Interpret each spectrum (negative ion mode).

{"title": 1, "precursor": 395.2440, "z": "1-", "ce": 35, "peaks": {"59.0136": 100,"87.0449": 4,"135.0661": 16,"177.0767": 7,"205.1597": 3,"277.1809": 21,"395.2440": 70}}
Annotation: Composition C22H35O6-; not identified further. Estimated probability 1.00. tR 9.7 min.
Peaks:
  59.0136 = C2H3O2-
  87.0449 = C4H7O2-
  135.0661 = C5H11O4-
  177.0767 = C7H13O5-
  277.1809 = C17H25O3-
  395.2440 = C22H35O6- precursor

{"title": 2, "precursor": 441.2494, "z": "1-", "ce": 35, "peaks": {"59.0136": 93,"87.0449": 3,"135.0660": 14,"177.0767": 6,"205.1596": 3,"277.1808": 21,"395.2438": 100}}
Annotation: Composition C23H37O8-; not identified further. Estimated probability 1.00. tR 9.7 min.
Peaks:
  59.0136 = C2H3O2-
  135.0660 = C5H11O4-
  177.0767 = C7H13O5-
  277.1808 = C17H25O3-
  395.2438 = C22H35O6-

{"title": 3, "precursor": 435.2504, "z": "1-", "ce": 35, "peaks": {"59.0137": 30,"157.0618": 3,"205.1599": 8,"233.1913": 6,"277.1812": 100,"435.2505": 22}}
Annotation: C23H35N2O6-; most likely C23H36N2O6 as [M-H]-. No structure assigned. Estimated probability 0.97. tR 9.8 min.
Structure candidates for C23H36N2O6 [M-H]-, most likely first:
  CC(C)(C)c1cc(CCC(=O)OCCNC(=O)C(=O)NCCO)cc(C(C)(C)C)c1O (in silico): 22%
  other: 78%
Peaks:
  59.0137 = C2H3O2-
  205.1599 = C14H21O-
  233.1913 = C16H25O-
  277.1812 = C17H25O3-
  435.2505 = C23H35N2O6- precursor

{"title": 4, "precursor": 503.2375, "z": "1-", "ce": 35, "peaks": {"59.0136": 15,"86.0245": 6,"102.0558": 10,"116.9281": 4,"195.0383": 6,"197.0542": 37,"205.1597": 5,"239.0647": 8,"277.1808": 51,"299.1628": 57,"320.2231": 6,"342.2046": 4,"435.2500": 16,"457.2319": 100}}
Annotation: Composition C24H36N2NaO8-; not identified further. Likely class: Carboxylic acids and derivatives. Another ion of the same compound would help confirm this. Estimated probability 0.95. tR 9.8 min.
Peaks:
  59.0136 = C2H3O2-
  86.0245 = C3H4NO2-
  102.0558 = C4H8NO2-
  195.0383 = C6H8N2NaO4-
  197.0542 = C6H10N2NaO4-
  205.1597 = C14H21O-
  239.0647 = C8H12N2NaO5-
  277.1808 = C17H25O3-
  299.1628 = C17H24NaO3-
  320.2231 = C19H30NO3-
  435.2500 = C23H35N2O6-
  457.2319 = C23H34N2NaO6-

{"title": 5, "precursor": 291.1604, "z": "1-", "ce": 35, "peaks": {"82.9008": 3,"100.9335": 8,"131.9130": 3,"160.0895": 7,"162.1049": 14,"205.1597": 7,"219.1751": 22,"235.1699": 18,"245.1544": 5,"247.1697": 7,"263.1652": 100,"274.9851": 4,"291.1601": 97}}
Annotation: Composition C17H23O4-; not identified further. Estimated probability 1.00. tR 9.8 min.
Peaks:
  162.1049 = C11H14O-•
  205.1597 = C14H21O-
  219.1751 = C15H23O-
  235.1699 = C15H23O2-
  245.1544 = C16H21O2-
  247.1697 = C16H23O2-
  263.1652 = C16H23O3-
  291.1601 = C17H23O4- precursor

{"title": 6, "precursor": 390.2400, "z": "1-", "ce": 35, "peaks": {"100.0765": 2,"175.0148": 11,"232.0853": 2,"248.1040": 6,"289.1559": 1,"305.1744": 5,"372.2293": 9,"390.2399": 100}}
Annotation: Composition C21H32N3O4-; not identified further. Estimated probability 0.91. tR 9.9 min.
Peaks:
  100.0765 = C5H10NO-
  232.0853 = C12H12N2O3-•
  248.1040 = C12H14N3O3-
  289.1559 = C16H21N2O3-
  372.2293 = C21H30N3O3-
  390.2399 = C21H32N3O4- precursor

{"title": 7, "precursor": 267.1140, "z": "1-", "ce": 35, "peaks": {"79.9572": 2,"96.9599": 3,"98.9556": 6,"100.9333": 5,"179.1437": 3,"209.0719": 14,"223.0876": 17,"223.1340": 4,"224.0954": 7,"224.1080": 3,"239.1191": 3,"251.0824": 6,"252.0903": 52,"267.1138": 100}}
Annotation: C16H15N2O2-; most likely C16H16N2O2 as [M-H]-. No structure assigned. Estimated probability 0.98. tR 9.9 min.
Structure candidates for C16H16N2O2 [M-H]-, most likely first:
  CC1=CC(C)=NC1=C1C(=O)C(c2[nH]c(C)cc2C)C1=O: 24%
  CC1=CC(C)N2C(=O)C3=C4C(C)=CC(C)N4C(=O)C3=C12: 14%
  C=C1C=C(C)c2cc3c(C)cc(O)nc3c(O)c2N1C: 4%
  other: 58%
Peaks:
  209.0719 = C13H9N2O-
  223.0876 = C14H11N2O-
  224.0954 = C14H12N2O-•
  224.1080 = C15H14NO-
  239.1191 = C15H15N2O-
  251.0824 = C15H11N2O2-
  252.0903 = C15H12N2O2-•
  267.1138 = C16H15N2O2- precursor

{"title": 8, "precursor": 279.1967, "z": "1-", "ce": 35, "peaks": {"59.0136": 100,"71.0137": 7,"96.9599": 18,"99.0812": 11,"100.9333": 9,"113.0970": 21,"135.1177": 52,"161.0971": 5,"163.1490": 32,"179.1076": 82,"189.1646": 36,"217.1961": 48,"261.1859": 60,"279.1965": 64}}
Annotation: C17H28O3, seen as [M-H]-: FA 17:3;O. The places of the oxygens and of any double bond are not determined. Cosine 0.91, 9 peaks. tR 10.1 min.
Peaks:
  59.0136 = C2H3O2-
  113.0970 = C7H13O-
  135.1177 = C10H15-
  163.1490 = C12H19-
  179.1076 = C11H15O2-
  189.1646 = C14H21-
  217.1961 = C16H25-
  261.1859 = C17H25O2-
  279.1965 = C17H27O3- precursor

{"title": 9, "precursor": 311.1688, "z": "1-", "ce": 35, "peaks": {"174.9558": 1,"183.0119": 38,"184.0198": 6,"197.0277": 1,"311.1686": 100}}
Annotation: Composition C17H27O3S-; not identified further. Estimated probability 1.00. tR 10.1 min.
Peaks:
  183.0119 = C8H7O3S-
  184.0198 = C8H8O3S-•
  311.1686 = C17H27O3S- precursor

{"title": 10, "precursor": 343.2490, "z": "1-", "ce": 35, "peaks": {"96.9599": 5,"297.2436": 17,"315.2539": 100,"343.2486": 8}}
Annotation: Composition C19H35O5-; not identified further. Estimated probability 1.00. tR 10.2 min.
Peaks:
  297.2436 = C18H33O3-
  315.2539 = C18H35O4-
  343.2486 = C19H35O5- precursor

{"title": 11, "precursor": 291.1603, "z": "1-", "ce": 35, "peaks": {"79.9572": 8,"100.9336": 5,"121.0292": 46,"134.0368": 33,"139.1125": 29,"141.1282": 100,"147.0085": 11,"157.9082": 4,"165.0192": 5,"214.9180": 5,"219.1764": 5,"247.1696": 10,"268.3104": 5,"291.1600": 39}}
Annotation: Composition C17H23O4-; not identified further. Estimated probability 1.00. tR 10.4 min.
Peaks:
  121.0292 = C7H5O2-
  134.0368 = C8H6O2-•
  139.1125 = C9H15O-
  141.1282 = C9H17O-
  165.0192 = C8H5O4-
  247.1696 = C16H23O2-
  291.1600 = C17H23O4- precursor

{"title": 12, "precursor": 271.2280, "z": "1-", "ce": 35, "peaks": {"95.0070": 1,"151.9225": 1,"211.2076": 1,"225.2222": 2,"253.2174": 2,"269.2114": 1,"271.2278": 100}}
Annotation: Composition C16H31O3-; not identified further. Estimated probability 1.00. tR 10.4 min.
Peaks:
  225.2222 = C15H29O-
  253.2174 = C16H29O2-
  271.2278 = C16H31O3- precursor

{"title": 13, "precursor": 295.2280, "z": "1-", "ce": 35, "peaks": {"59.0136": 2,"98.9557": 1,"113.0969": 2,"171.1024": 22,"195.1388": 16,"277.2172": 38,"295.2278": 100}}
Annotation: Composition C18H31O3-; not identified further. Estimated probability 1.00. tR 10.4 min.
Peaks:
  59.0136 = C2H3O2-
  171.1024 = C9H15O3-
  195.1388 = C12H19O2-
  277.2172 = C18H29O2-
  295.2278 = C18H31O3- precursor

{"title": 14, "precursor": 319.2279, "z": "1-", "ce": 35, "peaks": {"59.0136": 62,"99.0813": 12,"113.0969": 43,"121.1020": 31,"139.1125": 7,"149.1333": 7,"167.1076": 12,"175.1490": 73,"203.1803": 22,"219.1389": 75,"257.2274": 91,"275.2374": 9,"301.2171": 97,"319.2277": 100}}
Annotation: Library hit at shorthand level: FA 20:4;O | C20H32O3 | [M-H]-. tR 10.5 min.
Peaks:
  59.0136 = C2H3O2-
  99.0813 = C6H11O-
  113.0969 = C7H13O-
  121.1020 = C9H13-
  139.1125 = C9H15O-
  149.1333 = C11H17-
  167.1076 = C10H15O2-
  175.1490 = C13H19-
  203.1803 = C15H23-
  219.1389 = C14H19O2-
  257.2274 = C19H29-
  275.2374 = C19H31O-
  301.2171 = C20H29O2-
  319.2277 = C20H31O3- precursor

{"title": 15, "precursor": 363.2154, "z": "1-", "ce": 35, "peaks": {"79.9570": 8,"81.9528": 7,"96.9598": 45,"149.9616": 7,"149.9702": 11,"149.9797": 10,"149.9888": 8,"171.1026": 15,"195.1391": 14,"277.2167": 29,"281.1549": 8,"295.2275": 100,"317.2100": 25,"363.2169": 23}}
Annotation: Composition C19H32NaO5-; not identified further. Another ion of the same compound would help confirm this. Estimated probability 0.98. tR 10.5 min.
Peaks:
  171.1026 = C9H15O3-
  195.1391 = C12H19O2-
  277.2167 = C18H29O2-
  295.2275 = C18H31O3-
  317.2100 = C18H30NaO3-
  363.2169 = C19H32NaO5- precursor

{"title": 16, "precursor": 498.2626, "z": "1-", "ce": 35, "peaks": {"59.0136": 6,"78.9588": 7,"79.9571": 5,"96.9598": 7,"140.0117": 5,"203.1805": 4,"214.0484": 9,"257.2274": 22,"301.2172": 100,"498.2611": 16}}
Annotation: Lipid: LPE 20:5 (C25H42NO7P, [M-H]-). The chain is known only by its carbons and double bonds. tR 10.6 min.
Peaks:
  59.0136 = C2H3O2-
  78.9588 = O3P-
  140.0117 = C2H7NO4P-
  214.0484 = C5H13NO6P-
  257.2274 = C19H29-
  301.2172 = C20H29O2-
  498.2611 = C25H41NO7P- precursor

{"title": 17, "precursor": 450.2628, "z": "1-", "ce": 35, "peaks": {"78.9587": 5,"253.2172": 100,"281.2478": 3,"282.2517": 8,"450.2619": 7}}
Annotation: [M-H]- of LPE 16:1, C21H42NO7P (rule-based lipid annotation). tR 10.6 min.
Peaks:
  78.9587 = O3P-
  253.2172 = C16H29O2-
  450.2619 = C21H41NO7P- precursor

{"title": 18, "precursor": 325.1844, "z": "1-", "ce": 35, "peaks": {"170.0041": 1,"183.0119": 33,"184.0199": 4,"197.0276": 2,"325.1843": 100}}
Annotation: Composition C18H29O3S-; not identified further. Estimated probability 1.00. tR 10.6 min.
Peaks:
  183.0119 = C8H7O3S-
  184.0199 = C8H8O3S-•
  197.0276 = C9H9O3S-
  325.1843 = C18H29O3S- precursor

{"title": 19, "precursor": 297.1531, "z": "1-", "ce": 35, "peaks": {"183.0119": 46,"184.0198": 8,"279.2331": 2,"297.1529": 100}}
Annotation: C16H25O3S-; most likely C16H26O3S as [M-H]-. No structure assigned. Likely class: Benzene and substituted derivatives. Estimated probability 1.00. tR 10.6 min.
Structure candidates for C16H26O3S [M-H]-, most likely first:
  4-decan-3-ylbenzenesulfonic acid, CCCCCCCC(CC)c1ccc(S(=O)(=O)O)cc1: 19%
  4-decan-2-ylbenzenesulfonic acid, CCCCCCCCC(C)c1ccc(S(=O)(=O)O)cc1: 7%
  4-decylbenzenesulfonic acid, CCCCCCCCCCc1ccc(S(=O)(=O)O)cc1: 5%
  4-decan-5-ylbenzenesulfonic acid, CCCCCC(CCCC)c1ccc(S(=O)(=O)O)cc1: 4%
  C10-LAS, CCCCCCC(CCC)c1ccc(S(=O)(=O)O)cc1: 4%
  other: 61%
Peaks:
  183.0119 = C8H7O3S-
  184.0198 = C8H8O3S-•
  297.1529 = C16H25O3S- precursor

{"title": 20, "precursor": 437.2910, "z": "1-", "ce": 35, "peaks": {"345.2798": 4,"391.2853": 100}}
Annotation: Composition C25H41O6-; not identified further. Estimated probability 1.00. tR 10.7 min.
Peaks:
  391.2853 = C24H39O4-

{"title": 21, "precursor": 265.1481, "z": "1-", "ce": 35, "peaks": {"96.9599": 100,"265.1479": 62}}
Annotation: [M-H]- of C12H26O4S: Dodecyl sulfate, CCCCCCCCCCCCOS(=O)(=O)O, or an isomer much like it. Estimated probability 0.91. tR 10.7 min.
Structure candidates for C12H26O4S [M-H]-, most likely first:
  Dodecyl sulfate, CCCCCCCCCCCCOS(=O)(=O)O: 91%
  other: 9%
Peaks:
  96.9599 = HO4S-
  265.1479 = C12H25O4S- precursor

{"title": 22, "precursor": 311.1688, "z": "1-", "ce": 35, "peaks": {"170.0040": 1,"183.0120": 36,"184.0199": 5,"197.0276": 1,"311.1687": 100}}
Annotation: C17H27O3S-; most likely C17H28O3S as [M-H]-. No structure assigned. Likely class: Benzene and substituted derivatives. Estimated probability 0.99. tR 10.7 min.
Structure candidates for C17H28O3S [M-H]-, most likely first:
  4-undecan-3-ylbenzenesulfonic acid, CCCCCCCCC(CC)c1ccc(S(=O)(=O)O)cc1: 13%
  4-undecan-6-ylbenzenesulfonic acid, CCCCCC(CCCCC)c1ccc(S(=O)(=O)O)cc1: 11%
  C11-LAS, CCCCCCC(CCCC)c1ccc(S(=O)(=O)O)cc1: 7%
  4-undecan-2-ylbenzenesulfonic acid, CCCCCCCCCC(C)c1ccc(S(=O)(=O)O)cc1: 7%
  other: 62%
Peaks:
  183.0120 = C8H7O3S-
  184.0199 = C8H8O3S-•
  311.1687 = C17H27O3S- precursor

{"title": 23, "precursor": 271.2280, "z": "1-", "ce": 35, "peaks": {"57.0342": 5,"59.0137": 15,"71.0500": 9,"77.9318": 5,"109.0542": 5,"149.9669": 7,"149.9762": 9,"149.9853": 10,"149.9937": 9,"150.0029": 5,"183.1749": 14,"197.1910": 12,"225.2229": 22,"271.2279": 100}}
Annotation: Composition C16H31O3-; not identified further. Estimated probability 0.98. tR 10.7 min.
Peaks:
  57.0342 = C3H5O-
  59.0137 = C2H3O2-
  71.0500 = C4H7O-
  183.1749 = C12H23O-
  197.1910 = C13H25O-
  225.2229 = C15H29O-
  271.2279 = C16H31O3- precursor

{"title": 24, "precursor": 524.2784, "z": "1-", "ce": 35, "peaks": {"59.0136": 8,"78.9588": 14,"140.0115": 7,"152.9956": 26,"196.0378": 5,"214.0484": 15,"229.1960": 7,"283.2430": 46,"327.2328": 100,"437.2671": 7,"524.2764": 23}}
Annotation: Lipid: LPE 22:6 (C27H44NO7P, [M-H]-). tR 10.8 min.
Peaks:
  59.0136 = C2H3O2-
  78.9588 = O3P-
  140.0115 = C2H7NO4P-
  152.9956 = C3H6O5P-
  196.0378 = C5H11NO5P-
  214.0484 = C5H13NO6P-
  229.1960 = C17H25-
  283.2430 = C21H31-
  327.2328 = C22H31O2-
  524.2764 = C27H43NO7P- precursor

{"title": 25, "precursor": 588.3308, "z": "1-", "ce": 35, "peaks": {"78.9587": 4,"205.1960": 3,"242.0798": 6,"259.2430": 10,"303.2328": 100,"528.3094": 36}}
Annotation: Fragments are those of a lysophosphatidylcholine. Mass fits LPC 20:4, C28H50NO7P, as [M+HCOO]-. tR 10.8 min.
Peaks:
  242.0798 = C7H17NO6P-
  259.2430 = C19H31-
  303.2328 = C20H31O2-
  528.3094 = C27H47NO7P-

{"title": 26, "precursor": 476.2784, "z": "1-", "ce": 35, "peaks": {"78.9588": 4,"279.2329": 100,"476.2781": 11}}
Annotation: lysophosphatidylethanolamine; LPE 18:2; C23H44NO7P; [M-H]-. tR 10.8 min.
Peaks:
  279.2329 = C18H31O2-
  476.2781 = C23H43NO7P- precursor

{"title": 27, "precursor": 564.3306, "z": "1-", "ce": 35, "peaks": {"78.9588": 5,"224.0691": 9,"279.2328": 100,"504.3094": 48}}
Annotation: [M+HCOO]- of LPC 18:2, C26H50NO7P (rule-based lipid annotation). tR 10.9 min.
Peaks:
  78.9588 = O3P-
  224.0691 = C7H15NO5P-
  279.2328 = C18H31O2-
  504.3094 = C25H47NO7P-

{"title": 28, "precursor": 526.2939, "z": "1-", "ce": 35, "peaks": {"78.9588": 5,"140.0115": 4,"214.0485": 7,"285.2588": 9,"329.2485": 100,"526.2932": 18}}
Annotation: Fragments are those of a lysophosphatidylethanolamine. Mass fits LPE 22:5, C27H46NO7P, as [M-H]-. Double-bond position and branching are not determined. tR 10.9 min.
Peaks:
  78.9588 = O3P-
  140.0115 = C2H7NO4P-
  214.0485 = C5H13NO6P-
  285.2588 = C21H33-
  329.2485 = C22H33O2-
  526.2932 = C27H45NO7P- precursor

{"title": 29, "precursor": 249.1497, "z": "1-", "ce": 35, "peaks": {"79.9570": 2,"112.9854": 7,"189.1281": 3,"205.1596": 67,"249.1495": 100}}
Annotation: C15H21O3-; most likely C15H22O3 as [M-H]-. No structure assigned. Estimated probability 0.99. tR 11.0 min.
Structure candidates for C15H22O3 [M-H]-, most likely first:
  3,5-Di-Tert-Butyl-4-Hydroxybenzoic Acid, CC(C)(C)c1cc(C(=O)O)cc(C(C)(C)C)c1O: 24%
  3,5-ditert-butyl-2-hydroxybenzoic acid, CC(C)(C)c1cc(C(=O)O)c(O)c(C(C)(C)C)c1: 6%
  other: 70%
Peaks:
  189.1281 = C13H17O-
  205.1596 = C14H21O-
  249.1495 = C15H21O3- precursor

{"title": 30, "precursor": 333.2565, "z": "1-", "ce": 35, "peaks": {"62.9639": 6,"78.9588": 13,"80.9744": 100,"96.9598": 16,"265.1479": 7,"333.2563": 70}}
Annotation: C18H38O3P-; most likely C18H39O3P as [M-H]-. No structure assigned. Estimated probability 0.94. tR 11.1 min.
Structure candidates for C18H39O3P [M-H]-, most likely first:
  CCCCCCCCCCCCCCCCCCO[PH](=O)O: 29%
  octadecan-3-yl dihydrogen phosphite, CCCCCCCCCCCCCCCC(CC)OP(O)O: 3%
  CC(C)CCCCCCCCCCCCCCCOP(O)O (in silico): 3%
  other: 65%
Peaks:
  78.9588 = O3P-
  80.9744 = H2O3P-
  333.2563 = C18H38O3P- precursor

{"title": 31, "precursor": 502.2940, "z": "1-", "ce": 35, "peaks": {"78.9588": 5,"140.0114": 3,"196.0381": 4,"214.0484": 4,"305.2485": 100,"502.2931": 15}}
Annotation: LPE 20:3, C25H46NO7P, [M-H]-; lysophosphatidylethanolamine by its class-specific fragments. tR 11.1 min.
Peaks:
  78.9588 = O3P-
  305.2485 = C20H33O2-
  502.2931 = C25H45NO7P- precursor

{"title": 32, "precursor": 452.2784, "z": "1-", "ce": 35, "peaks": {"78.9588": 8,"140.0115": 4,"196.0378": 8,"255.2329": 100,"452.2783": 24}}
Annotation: Level 3: LPE 16:0 | C21H44NO7P | [M-H]-. The spectrum gives chain length, not branching or attachment site. tR 11.1 min.
Peaks:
  78.9588 = O3P-
  196.0378 = C5H11NO5P-
  255.2329 = C16H31O2-
  452.2783 = C21H43NO7P- precursor

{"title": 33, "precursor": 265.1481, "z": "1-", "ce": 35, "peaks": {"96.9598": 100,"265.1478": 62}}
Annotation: [M-H]- of C12H26O4S: Dodecyl sulfate, CCCCCCCCCCCCOS(=O)(=O)O, or an isomer much like it. Estimated probability 0.91. tR 11.2 min.
Structure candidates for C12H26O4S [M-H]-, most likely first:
  Dodecyl sulfate, CCCCCCCCCCCCOS(=O)(=O)O: 91%
  other: 9%
Peaks:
  96.9598 = HO4S-
  265.1478 = C12H25O4S- precursor

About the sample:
Organism or sample type: Homo sapiens
Instrument: Thermo Fusion Tribrid Orbitrap
Material: colon biopsy
Treatment: before FMT-AID
Clinical group: ulcerative colitis
Sample: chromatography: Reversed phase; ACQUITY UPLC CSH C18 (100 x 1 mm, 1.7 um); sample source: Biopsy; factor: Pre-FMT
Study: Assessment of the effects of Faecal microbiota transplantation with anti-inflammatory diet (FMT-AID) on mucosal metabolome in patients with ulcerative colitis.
